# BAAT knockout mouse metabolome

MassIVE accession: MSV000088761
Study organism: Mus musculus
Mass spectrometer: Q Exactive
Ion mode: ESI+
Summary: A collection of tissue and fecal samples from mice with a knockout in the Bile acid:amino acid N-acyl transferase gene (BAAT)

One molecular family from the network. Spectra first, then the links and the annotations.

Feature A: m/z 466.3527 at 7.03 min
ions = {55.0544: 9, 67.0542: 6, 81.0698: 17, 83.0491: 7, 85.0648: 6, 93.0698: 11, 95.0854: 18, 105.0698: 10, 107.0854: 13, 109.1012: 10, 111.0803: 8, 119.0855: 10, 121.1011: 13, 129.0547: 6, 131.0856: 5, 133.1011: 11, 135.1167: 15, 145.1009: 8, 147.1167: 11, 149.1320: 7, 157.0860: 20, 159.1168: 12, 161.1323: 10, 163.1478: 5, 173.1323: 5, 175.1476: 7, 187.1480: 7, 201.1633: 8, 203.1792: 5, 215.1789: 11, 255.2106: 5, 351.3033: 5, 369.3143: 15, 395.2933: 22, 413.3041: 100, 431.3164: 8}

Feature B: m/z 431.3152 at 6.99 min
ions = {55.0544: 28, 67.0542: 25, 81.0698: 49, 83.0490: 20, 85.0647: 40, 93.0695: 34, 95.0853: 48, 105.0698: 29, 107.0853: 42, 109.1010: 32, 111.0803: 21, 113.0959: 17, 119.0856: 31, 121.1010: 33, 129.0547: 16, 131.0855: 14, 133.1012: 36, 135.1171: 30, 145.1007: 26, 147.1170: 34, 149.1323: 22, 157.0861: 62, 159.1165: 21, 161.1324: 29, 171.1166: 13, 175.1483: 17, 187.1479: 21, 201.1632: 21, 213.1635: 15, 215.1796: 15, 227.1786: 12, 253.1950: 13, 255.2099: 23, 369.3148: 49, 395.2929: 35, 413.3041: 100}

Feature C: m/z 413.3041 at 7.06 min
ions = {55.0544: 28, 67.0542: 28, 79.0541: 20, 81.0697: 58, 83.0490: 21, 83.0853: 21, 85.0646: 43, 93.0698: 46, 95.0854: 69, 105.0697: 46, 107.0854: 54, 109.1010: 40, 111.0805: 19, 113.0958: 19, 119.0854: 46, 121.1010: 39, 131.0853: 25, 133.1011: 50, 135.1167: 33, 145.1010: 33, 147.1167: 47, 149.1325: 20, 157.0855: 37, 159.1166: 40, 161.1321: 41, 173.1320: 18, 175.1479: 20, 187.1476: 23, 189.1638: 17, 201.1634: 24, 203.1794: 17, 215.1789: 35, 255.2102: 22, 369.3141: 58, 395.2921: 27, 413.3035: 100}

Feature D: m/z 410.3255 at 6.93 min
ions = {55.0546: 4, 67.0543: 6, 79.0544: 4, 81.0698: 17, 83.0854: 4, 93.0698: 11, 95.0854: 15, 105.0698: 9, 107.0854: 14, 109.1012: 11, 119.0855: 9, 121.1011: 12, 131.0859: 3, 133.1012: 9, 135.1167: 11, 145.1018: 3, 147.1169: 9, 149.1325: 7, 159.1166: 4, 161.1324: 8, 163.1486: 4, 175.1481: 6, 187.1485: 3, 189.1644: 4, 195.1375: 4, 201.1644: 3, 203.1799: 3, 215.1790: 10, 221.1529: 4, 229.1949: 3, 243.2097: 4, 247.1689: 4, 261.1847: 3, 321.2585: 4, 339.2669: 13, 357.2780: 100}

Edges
A = D +C3H4O (56.0272)
A = B +H5NO (35.0374)
A = C +H7NO2 (53.0486)

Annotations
D: Formula C24H40O4, ion [M+NH4]+. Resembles ChenoDeoxyCholic acid (CC(CCC(=O)O)C1CCC2C3C(O)CC4CC(O)CCC4(C)C3CCC12C) but not peak for peak; possibly an isomer. Ambiguous: Deoxycholic acid (CC(CCC(=O)O)C1CCC2C3CCC4CC(O)CCC4(C)C3CC(O)C12C) fits too.
A: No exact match. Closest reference: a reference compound, CCC1C(O)C2C(CC(O)C3(C)C(C(C)CC(C)C(=O)O)CCC23)C2(C)CCC(O)CC12 ([M+NH4]+ 468.3684), shifted by -2.0157 (-H2). Formula C27H44O5, [M+NH4]+. The link is tentative.
B: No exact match. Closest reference: Deoxycholic acid, CC(CCC(=O)O)C1CCC2C3CCC4CC(O)CCC4(C)C3CC(O)C12C ([M+H-H2O]+ 375.2894), shifted by +56.0262 (+C3H4O). That gives C27H43O4+. Treat the relationship as a lead only.
C: Fragments: 369.3141 C26H41O+, 107.0854 C8H11+, 95.0854 C7H11+, 81.0697 C6H9+. Ion formula C27H41O3+; adduct and structure open. Likely class: Steroids and steroid derivatives. Possibly formed in the source. Confidence 0.99.
